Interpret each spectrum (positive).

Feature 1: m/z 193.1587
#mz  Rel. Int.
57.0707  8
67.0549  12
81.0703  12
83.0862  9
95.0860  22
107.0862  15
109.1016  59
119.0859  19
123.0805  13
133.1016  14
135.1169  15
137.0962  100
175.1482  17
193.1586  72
Ion formula C13H21O+; adduct and structure open. Observed at 305 s.
Annotated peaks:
  m/z 57.0707 C4H9+
  m/z 67.0549 C5H7+
  m/z 81.0703 C6H9+
  m/z 83.0862 C6H11+
  m/z 95.0860 C7H11+ (loss of C6H10O)
  m/z 107.0862 C8H11+ (loss of C5H10O)
  m/z 109.1016 C8H13+ (loss of C5H8O)
  m/z 119.0859 C9H11+ (loss of C4H10O)
  m/z 123.0805 C8H11O+ (loss of C5H10)
  m/z 133.1016 C10H13+ (loss of C3H8O)
  m/z 135.1169 C10H15+ (loss of C3H6O)
  m/z 137.0962 C9H13O+ (loss of C4H8)
  m/z 175.1482 C13H19+ (loss of H2O)
  m/z 193.1586 C13H21O+ (precursor)

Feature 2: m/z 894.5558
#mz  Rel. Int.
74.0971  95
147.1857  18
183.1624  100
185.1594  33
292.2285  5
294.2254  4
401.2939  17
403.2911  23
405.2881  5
No annotation. Observed at 320 s.

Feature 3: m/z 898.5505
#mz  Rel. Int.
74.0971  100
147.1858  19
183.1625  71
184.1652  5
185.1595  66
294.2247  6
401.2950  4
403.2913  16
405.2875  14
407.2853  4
No annotation. Observed at 328 s.

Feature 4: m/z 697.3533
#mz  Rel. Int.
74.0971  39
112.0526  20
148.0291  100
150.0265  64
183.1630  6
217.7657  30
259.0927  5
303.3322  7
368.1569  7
Unknown. Observed at 335 s.

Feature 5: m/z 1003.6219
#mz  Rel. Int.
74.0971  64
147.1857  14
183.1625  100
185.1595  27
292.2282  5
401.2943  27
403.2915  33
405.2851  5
No confident match or formula. Observed at 336 s.

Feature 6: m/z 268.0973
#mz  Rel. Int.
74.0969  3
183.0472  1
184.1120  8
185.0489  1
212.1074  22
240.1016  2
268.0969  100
Ion formula C16H14NO3+; adduct and structure open. Observed at 337 s.
Chance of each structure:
  Coumarin 343, O=C(O)c1cc2cc3c4c(c2oc1=O)CCCN4CCC3 as [M+H-H2O]+: 0.30
  Cc1cc(=O)oc2c1c(=O)n1c3c(cccc23)CCC1 as [M+H]+: 0.04
  something else: 0.66
Annotated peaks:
  m/z 184.1120 C13H14N+ (loss of C3O3)
  m/z 212.1074 C14H14NO+ (loss of C2O2)
  m/z 240.1016 C15H14NO2+ (loss of CO)
  m/z 268.0969 C16H14NO3+ (precursor)

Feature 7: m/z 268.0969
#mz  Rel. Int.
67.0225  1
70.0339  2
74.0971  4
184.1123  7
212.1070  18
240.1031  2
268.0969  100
Ion formula C16H14NO3+; adduct and structure open. Observed at 358 s.
Annotated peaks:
  m/z 184.1123 C13H14N+ (loss of C3O3)
  m/z 212.1070 C14H14NO+ (loss of C2O2)
  m/z 240.1031 C15H14NO2+ (loss of CO)
  m/z 268.0969 C16H14NO3+ (precursor)

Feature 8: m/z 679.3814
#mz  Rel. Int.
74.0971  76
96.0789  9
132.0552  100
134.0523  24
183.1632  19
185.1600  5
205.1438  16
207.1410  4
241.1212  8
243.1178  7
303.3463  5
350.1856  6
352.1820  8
Unknown. Observed at 364 s.

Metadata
Run type: pooled QC
Title: ChemProp2-Xenobiotic Metabolism
